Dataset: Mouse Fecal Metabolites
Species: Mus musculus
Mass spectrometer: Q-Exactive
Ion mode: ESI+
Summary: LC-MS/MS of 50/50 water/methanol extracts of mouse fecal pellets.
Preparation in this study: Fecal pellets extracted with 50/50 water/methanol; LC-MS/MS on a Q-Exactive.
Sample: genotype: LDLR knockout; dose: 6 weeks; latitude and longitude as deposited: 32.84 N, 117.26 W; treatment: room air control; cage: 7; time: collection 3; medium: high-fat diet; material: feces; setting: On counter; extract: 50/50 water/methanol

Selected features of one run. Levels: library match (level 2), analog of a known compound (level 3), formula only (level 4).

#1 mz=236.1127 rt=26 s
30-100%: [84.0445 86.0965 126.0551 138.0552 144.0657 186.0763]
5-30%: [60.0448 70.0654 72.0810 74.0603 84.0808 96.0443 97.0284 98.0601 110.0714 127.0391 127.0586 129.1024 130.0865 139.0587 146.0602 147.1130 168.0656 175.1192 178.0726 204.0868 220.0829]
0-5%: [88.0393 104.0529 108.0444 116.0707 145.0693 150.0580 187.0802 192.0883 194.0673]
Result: Composition C9H18NO6+; not identified further. Likely class: Organooxygen compounds. Confidence 1.00.
Assigned peaks: 60.0448 = C2H6NO+ | 70.0654 = C4H8N+ | 72.0810 = C4H10N+ | 74.0603 = C3H8NO+ | 84.0445 = C4H6NO+ | 84.0808 = C5H10N+ | 86.0965 = C5H12N+ | 96.0443 = C5H6NO+ | 97.0284 = C5H5O2+ | 98.0601 = C5H8NO+ | 126.0551 = C6H8NO2+ | 127.0391 = C6H7O3+ | 130.0865 = C6H12NO2+ | 138.0552 = C7H8NO2+ (C2H10O4 lost) | 144.0657 = C6H10NO3+ (C3H8O3 lost) | 146.0602 = C9H8NO+ (H10O5 lost) | 168.0656 = C8H10NO3+ (CH8O3 lost) | 186.0763 = C8H12NO4+ (CH6O2 lost) | 194.0673 = C6H12NO6+ (C3H6 lost) | 204.0868 = C8H14NO5+ (CH4O lost) | 220.0829 = C8H14NO6+ (CH4 lost)

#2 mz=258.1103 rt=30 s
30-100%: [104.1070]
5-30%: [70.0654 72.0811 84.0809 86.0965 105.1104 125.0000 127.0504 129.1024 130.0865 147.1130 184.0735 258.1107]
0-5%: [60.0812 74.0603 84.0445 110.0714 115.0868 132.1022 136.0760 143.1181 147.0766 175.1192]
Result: Composition C8H21NO6P+; not identified further. Confidence 0.94.
Assigned peaks: 70.0654 = C4H8N+ | 72.0811 = C4H10N+ | 84.0445 = C4H6NO+ | 84.0809 = C5H10N+ | 86.0965 = C5H12N+ | 104.1070 = C5H14NO+ | 125.0000 = C2H6O4P+ | 130.0865 = C6H12NO2+ | 184.0735 = C5H15NO4P+ (C3H6O2 lost) | 258.1107 = C8H21NO6P+ precursor

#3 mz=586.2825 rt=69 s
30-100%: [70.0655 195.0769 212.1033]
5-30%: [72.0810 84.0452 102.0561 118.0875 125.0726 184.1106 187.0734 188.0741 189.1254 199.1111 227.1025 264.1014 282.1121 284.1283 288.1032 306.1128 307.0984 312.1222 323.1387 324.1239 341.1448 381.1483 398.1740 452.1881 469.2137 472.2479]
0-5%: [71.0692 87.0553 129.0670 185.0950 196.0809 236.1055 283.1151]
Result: C24H40N7O10+; most likely C24H39N7O10 as [M+H]+. No structure assigned. Likely class: Polypeptides. Confidence 0.97.
Assigned peaks: 70.0655 = C4H8N+ | 72.0810 = C4H10N+ | 84.0452 = C4H6NO+ | 102.0561 = C4H8NO2+ | 129.0670 = C5H9N2O2+ | 187.0734 = C8H7N6+ | 195.0769 = C9H11N2O3+ | 199.1111 = C14H15O+ | 212.1033 = C9H14N3O3+ | 264.1014 = C17H14NO2+ | 282.1121 = C17H16NO3+ | 284.1283 = C17H18NO3+ | 323.1387 = C16H21NO6+• | 381.1483 = C14H25N2O10+ | 398.1740 = C21H24N3O5+ | 452.1881 = C18H26N7O7+

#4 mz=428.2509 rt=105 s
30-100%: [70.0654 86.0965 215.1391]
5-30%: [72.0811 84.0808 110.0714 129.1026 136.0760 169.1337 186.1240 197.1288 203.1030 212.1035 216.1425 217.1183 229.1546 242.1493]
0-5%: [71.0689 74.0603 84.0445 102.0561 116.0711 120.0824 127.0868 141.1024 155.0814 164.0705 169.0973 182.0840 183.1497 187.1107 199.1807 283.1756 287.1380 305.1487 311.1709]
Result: C19H34N5O6+; most likely C19H33N5O6 as [M+H]+. No structure assigned. Likely class: Polypeptides. Confidence 0.96.
Chance of each structure for C19H33N5O6 [M+H]+: CC(C)C(NC(=O)C1CCCN1C(=O)C(NC(=O)C(N)CC(N)=O)C(C)C)C(=O)O (in silico), p=0.08 | CC(N)C(=O)NC(C)C(=O)NC(C)C(=O)N1CCCC1C(=O)NC(C(=O)O)C(C)C, p=0.05 | none of these, p=0.87
Assigned peaks: 70.0654 = C4H8N+ | 72.0811 = C4H10N+ | 84.0445 = C4H6NO+ | 84.0808 = C5H10N+ | 86.0965 = C5H12N+ | 110.0714 = C5H8N3+ | 127.0868 = C6H11N2O+ | 129.1026 = C6H13N2O+ | 136.0760 = C8H10NO+ | 169.1337 = C9H17N2O+ | 186.1240 = C8H16N3O2+ | 197.1288 = C10H17N2O2+ | 199.1807 = C11H23N2O+ | 203.1030 = C8H15N2O4+ | 212.1035 = C9H14N3O3+ | 215.1391 = C10H19N2O3+ | 217.1183 = C9H17N2O4+ | 229.1546 = C11H21N2O3+ | 242.1493 = C11H20N3O3+ | 283.1756 = C13H23N4O3+

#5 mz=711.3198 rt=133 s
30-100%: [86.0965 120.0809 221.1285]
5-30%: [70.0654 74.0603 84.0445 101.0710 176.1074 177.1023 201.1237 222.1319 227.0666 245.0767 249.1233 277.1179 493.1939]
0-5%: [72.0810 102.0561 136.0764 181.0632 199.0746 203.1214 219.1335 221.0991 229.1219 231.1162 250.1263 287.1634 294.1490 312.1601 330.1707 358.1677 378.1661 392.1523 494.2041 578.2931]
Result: C31H47N6O13+; most likely C31H46N6O13 as [M+H]+. No structure assigned. Likely class: Carboxylic acids and derivatives. Confidence 0.97.
Assigned peaks: 70.0654 = C4H8N+ | 74.0603 = C3H8NO+ | 84.0445 = C4H6NO+ | 86.0965 = C5H12N+ | 101.0710 = C4H9N2O+ | 102.0561 = C4H8NO2+ | 120.0809 = C8H10N+ | 176.1074 = C11H14NO+ | 177.1023 = C10H13N2O+ | 201.1237 = C9H17N2O3+ | 219.1335 = C9H19N2O4+ | 221.1285 = C12H17N2O2+ | 249.1233 = C13H17N2O3+ | 312.1601 = C19H22NO3+

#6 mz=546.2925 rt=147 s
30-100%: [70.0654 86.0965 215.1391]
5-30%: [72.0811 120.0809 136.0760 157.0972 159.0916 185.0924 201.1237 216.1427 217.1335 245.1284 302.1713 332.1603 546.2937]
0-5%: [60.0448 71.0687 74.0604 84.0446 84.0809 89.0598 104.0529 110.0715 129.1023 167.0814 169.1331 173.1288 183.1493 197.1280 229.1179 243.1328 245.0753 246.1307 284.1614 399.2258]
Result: C27H40N5O7+; most likely C27H39N5O7 as [M+H]+. No structure assigned. Likely class: Polypeptides. Confidence 0.97.
Chance of each structure for C27H39N5O7 [M+H]+: CC(C)C(NC(=O)C1CCCN1C(=O)C(CO)NC(=O)C1CCCN1C(=O)C(N)Cc1ccccc1)C(=O)O (in silico), p=0.22 | none of these, p=0.78
Assigned peaks: 70.0654 = C4H8N+ | 72.0811 = C4H10N+ | 86.0965 = C5H12N+ | 110.0715 = C5H8N3+ | 120.0809 = C8H10N+ | 136.0760 = C8H10NO+ | 157.0972 = C7H13N2O2+ | 159.0916 = C10H11N2+ | 173.1288 = C8H17N2O2+ | 185.0924 = C8H13N2O3+ | 201.1237 = C9H17N2O3+ | 215.1391 = C10H19N2O3+ | 217.1335 = C13H17N2O+ | 245.1284 = C14H17N2O2+ | 284.1614 = C13H22N3O4+ | 302.1713 = C13H24N3O5+ | 332.1603 = C17H22N3O4+ | 546.2937 = C27H40N5O7+ precursor

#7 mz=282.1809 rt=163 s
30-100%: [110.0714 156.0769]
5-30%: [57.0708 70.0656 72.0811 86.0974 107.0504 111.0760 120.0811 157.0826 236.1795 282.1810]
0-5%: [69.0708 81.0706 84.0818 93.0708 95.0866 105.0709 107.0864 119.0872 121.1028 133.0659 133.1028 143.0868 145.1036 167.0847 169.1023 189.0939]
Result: C14H23N3O3, [M+H]+: n1c[nH]cc1CC(NC(=O)CCCCCCC)C(=O)O or an isomer (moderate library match).
Assigned peaks: 57.0708 = C4H9+ | 81.0706 = C6H9+ | 93.0708 = C7H9+ | 95.0866 = C7H11+ | 105.0709 = C8H9+ | 107.0864 = C8H11+ | 110.0714 = C5H8N3+ | 156.0769 = C6H10N3O2+ | 282.1810 = C14H24N3O3+ precursor

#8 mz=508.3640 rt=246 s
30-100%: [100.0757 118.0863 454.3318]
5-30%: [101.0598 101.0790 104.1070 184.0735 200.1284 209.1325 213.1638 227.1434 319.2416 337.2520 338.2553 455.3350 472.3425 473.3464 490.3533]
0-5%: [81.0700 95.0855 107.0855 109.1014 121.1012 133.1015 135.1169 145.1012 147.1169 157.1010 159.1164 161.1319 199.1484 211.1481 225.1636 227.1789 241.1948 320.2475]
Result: Val-CA, CC(C)C(NC(=O)CCC(C)C1CCC2C3C(O)CC4CC(O)CCC4(C)C3CC(O)C12C)C(=O)O or a close isomer (C29H49NO6, [M+H]+). Likely class: Steroids and steroid derivatives. Confidence 0.93.
Assigned peaks: 100.0757 = C5H10NO+ | 101.0598 = C5H9O2+ | 104.1070 = C5H14NO+ | 118.0863 = C5H12NO2+ | 159.1164 = C12H15+ | 184.0735 = C9H12O4+• | 199.1484 = C15H19+ | 200.1284 = C10H18NO3+ | 209.1325 = C16H17+ | 213.1638 = C16H21+ | 227.1434 = C16H19O+ | 227.1789 = C17H23+ | 454.3318 = C29H44NO3+ (3 H2O lost) | 472.3425 = C29H46NO4+ (2 H2O lost) | 490.3533 = C29H48NO5+ (H2O lost)

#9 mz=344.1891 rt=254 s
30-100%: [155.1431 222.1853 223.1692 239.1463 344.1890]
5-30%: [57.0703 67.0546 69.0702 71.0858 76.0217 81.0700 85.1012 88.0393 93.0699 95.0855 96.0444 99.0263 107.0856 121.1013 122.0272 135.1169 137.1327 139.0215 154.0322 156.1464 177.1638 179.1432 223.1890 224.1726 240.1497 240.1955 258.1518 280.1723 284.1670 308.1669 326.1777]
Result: C17H30NO4S+; most likely C17H29NO4S as [M+H]+. No structure assigned. Likely class: Carboxylic acids and derivatives. Confidence 0.78.
Assigned peaks: 57.0703 = C4H9+ | 67.0546 = C5H7+ | 69.0702 = C5H9+ | 71.0858 = C5H11+ | 76.0217 = C2H6NS+ | 81.0700 = C6H9+ | 85.1012 = C6H13+ | 88.0393 = C3H6NO2+ | 93.0699 = C7H9+ | 95.0855 = C7H11+ | 96.0444 = C5H6NO+ | 99.0263 = C5H7S+ | 107.0856 = C8H11+ | 121.1013 = C9H13+ | 122.0272 = C3H8NO2S+ | 135.1169 = C10H15+ | 137.1327 = C10H17+ | 139.0215 = C7H7OS+ | 154.0322 = C7H8NOS+ | 155.1431 = C10H19O+ | 177.1638 = C13H21+ | 179.1432 = C12H19O+ | 222.1853 = C14H24NO+ | 223.1692 = C14H23O2+ | 239.1463 = C14H23OS+ | 240.1955 = C14H26NO2+ | 258.1518 = C13H24NO2S+ (C4H6O2 lost) | 280.1723 = C16H26NOS+ (CH2O2 + H2O lost) | 284.1670 = C15H26NO2S+ (C2H4O2 lost) | 308.1669 = C17H26NO2S+ (2 H2O lost) | 326.1777 = C17H28NO3S+ (H2O lost) | 344.1890 = C17H30NO4S+ precursor

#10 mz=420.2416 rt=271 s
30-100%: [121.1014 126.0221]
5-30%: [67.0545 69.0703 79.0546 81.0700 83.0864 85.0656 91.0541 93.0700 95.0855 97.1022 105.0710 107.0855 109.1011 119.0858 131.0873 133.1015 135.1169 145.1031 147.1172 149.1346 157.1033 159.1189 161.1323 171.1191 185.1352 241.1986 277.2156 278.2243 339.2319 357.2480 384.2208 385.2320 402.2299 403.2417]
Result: C20H38NO6S+; most likely C20H37NO6S as [M+H]+. No structure assigned. Confidence 0.84.
Assigned peaks: 67.0545 = C5H7+ | 69.0703 = C5H9+ | 79.0546 = C6H7+ | 81.0700 = C6H9+ | 83.0864 = C6H11+ | 85.0656 = C5H9O+ | 91.0541 = C7H7+ | 93.0700 = C7H9+ | 95.0855 = C7H11+ | 97.1022 = C7H13+ | 105.0710 = C8H9+ | 107.0855 = C8H11+ | 109.1011 = C8H13+ | 119.0858 = C9H11+ | 121.1014 = C9H13+ | 126.0221 = C2H8NO3S+ | 133.1015 = C10H13+ | 135.1169 = C10H15+ | 147.1172 = C11H15+ | 161.1323 = C12H17+ | 171.1191 = C10H19S+ | 185.1352 = C11H21S+ | 241.1986 = C15H29S+ | 277.2156 = C18H29O2+ | 384.2208 = C20H34NO4S+ (2 H2O lost) | 402.2299 = C20H36NO5S+ (H2O lost)

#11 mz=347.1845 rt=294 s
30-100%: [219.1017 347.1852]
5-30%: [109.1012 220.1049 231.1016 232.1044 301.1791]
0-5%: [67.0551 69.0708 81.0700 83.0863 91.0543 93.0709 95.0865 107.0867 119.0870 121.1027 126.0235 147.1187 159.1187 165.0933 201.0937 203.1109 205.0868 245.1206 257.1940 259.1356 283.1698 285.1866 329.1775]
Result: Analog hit: 1,4a-dimethyl-9-oxo-7-propan-2-yl-3,4,10,10a-tetrahydro-2H-phenanthrene-1-carboxylic acid | CC(C)c1ccc2c(c1)C(=O)CC1C(C)(C(=O)O)CCCC21C | [M+H]+ | delta +31.9898 | +O2. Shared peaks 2, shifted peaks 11. Formula C20H26O5, [M+H]+. The formula is firmer than the structure.
Assigned peaks: 107.0867 = C8H11+ | 205.0868 = C12H13O3+ | 219.1017 = C13H15O3+ | 231.1016 = C14H15O3+ | 283.1698 = C19H23O2+ (CH2O2 + H2O lost) | 285.1866 = C19H25O2+ (CH2O3 lost) | 301.1791 = C19H25O3+ (CH2O2 lost) | 347.1852 = C20H27O5+ precursor

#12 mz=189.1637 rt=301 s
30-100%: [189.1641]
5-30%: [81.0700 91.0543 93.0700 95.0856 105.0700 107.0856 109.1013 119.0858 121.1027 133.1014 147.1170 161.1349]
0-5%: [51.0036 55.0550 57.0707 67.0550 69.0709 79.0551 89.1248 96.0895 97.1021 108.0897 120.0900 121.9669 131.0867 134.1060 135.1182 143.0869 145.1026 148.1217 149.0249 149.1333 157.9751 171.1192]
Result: Composition C14H21+; not identified further. Confidence 1.00.
Assigned peaks: 67.0550 = C5H7+ | 79.0551 = C6H7+ | 81.0700 = C6H9+ | 91.0543 = C7H7+ (C7H14 lost) | 93.0700 = C7H9+ (C7H12 lost) | 95.0856 = C7H11+ (C7H10 lost) | 105.0700 = C8H9+ (C6H12 lost) | 107.0856 = C8H11+ (C6H10 lost) | 109.1013 = C8H13+ (C6H8 lost) | 119.0858 = C9H11+ (C5H10 lost) | 131.0867 = C10H11+ (C4H10 lost) | 133.1014 = C10H13+ (C4H8 lost) | 147.1170 = C11H15+ (C3H6 lost) | 189.1641 = C14H21+ precursor

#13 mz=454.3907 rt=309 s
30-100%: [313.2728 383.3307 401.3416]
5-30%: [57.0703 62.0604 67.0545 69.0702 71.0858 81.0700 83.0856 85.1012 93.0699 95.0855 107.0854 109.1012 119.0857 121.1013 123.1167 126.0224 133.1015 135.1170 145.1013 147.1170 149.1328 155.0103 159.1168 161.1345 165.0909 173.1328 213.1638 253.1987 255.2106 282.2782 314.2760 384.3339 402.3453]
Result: Composition C27H52NO4+; not identified further. Likely class: Steroids and steroid derivatives. Confidence 1.00.
Assigned peaks: 57.0703 = C4H9+ | 67.0545 = C5H7+ | 69.0702 = C5H9+ | 71.0858 = C5H11+ | 81.0700 = C6H9+ | 83.0856 = C6H11+ | 85.1012 = C6H13+ | 93.0699 = C7H9+ | 95.0855 = C7H11+ | 107.0854 = C8H11+ | 109.1012 = C8H13+ | 119.0857 = C9H11+ | 121.1013 = C9H13+ | 123.1167 = C9H15+ | 133.1015 = C10H13+ | 135.1170 = C10H15+ | 145.1013 = C11H13+ | 147.1170 = C11H15+ | 149.1328 = C11H17+ | 159.1168 = C12H15+ | 165.0909 = C10H13O2+ | 173.1328 = C13H17+ | 213.1638 = C16H21+ | 282.2782 = C18H36NO+ | 313.2728 = C19H37O3+ | 383.3307 = C27H43O+ (H9NO3 lost) | 401.3416 = C27H45O2+ (2 H2O + NH3 lost)

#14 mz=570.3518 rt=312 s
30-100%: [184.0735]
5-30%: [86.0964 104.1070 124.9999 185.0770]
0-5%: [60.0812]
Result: Composition C30H53NO7P+; not identified further. Likely class: Glycerophospholipids. Confidence 1.00.
Assigned peaks: 86.0964 = C5H12N+ | 104.1070 = C5H14NO+ | 124.9999 = C2H6O4P+ | 184.0735 = C5H15NO4P+

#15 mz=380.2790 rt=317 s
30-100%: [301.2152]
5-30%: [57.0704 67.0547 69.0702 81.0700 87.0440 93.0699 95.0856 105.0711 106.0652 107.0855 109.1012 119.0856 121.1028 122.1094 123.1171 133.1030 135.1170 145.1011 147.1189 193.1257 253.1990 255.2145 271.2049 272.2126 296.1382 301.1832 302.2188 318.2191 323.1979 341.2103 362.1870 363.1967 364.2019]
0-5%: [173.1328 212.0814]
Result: Composition C22H38NO4+; not identified further. Confidence 0.98.
Assigned peaks: 57.0704 = C4H9+ | 67.0547 = C5H7+ | 69.0702 = C5H9+ | 81.0700 = C6H9+ | 87.0440 = C4H7O2+ | 93.0699 = C7H9+ | 95.0856 = C7H11+ | 105.0711 = C8H9+ | 106.0652 = C7H8N+ | 107.0855 = C8H11+ | 109.1012 = C8H13+ | 119.0856 = C9H11+ | 123.1171 = C9H15+ | 135.1170 = C10H15+ | 145.1011 = C11H13+ | 173.1328 = C13H17+ | 271.2049 = C19H27O+ | 272.2126 = C19H28O+• | 301.2152 = C20H29O2+ (C2H9NO2 lost)

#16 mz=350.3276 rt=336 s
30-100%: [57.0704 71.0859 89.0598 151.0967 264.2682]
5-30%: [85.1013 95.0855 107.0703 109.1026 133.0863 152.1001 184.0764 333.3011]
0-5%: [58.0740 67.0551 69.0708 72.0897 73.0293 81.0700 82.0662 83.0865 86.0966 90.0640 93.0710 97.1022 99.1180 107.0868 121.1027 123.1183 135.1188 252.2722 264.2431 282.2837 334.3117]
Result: Composition C19H44NO4+; not identified further. Likely class: Organooxygen compounds. Confidence 1.00.
Assigned peaks: 57.0704 = C4H9+ | 71.0859 = C5H11+ | 81.0700 = C6H9+ | 85.1013 = C6H13+ | 95.0855 = C7H11+ | 107.0703 = C4H11O3+ | 151.0967 = C6H15O4+ | 264.2682 = C18H34N+ (CH10O4 lost) | 333.3011 = C19H41O4+ (NH3 lost)

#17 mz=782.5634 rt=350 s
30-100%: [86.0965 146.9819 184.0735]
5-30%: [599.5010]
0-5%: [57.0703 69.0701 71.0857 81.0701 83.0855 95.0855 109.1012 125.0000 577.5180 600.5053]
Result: Composition C42H82NNaO8P+; not identified further. Likely class: Glycerophospholipids. Confidence 0.95.
Assigned peaks: 86.0965 = C5H12N+ | 95.0855 = C7H11+ | 146.9819 = C2H5NaO4P+

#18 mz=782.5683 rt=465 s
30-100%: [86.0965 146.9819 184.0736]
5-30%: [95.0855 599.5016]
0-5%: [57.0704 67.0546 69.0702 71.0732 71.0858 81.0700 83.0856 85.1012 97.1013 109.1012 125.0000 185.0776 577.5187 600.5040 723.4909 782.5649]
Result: Composition C42H82NNaO8P+; not identified further. Likely class: Glycerophospholipids. Confidence 0.95.
Assigned peaks: 57.0704 = C4H9+ | 69.0702 = C5H9+ | 71.0858 = C5H11+ | 81.0700 = C6H9+ | 83.0856 = C6H11+ | 86.0965 = C5H12N+ | 95.0855 = C7H11+ | 146.9819 = C2H5NaO4P+ | 782.5649 = C42H82NNaO8P+ precursor
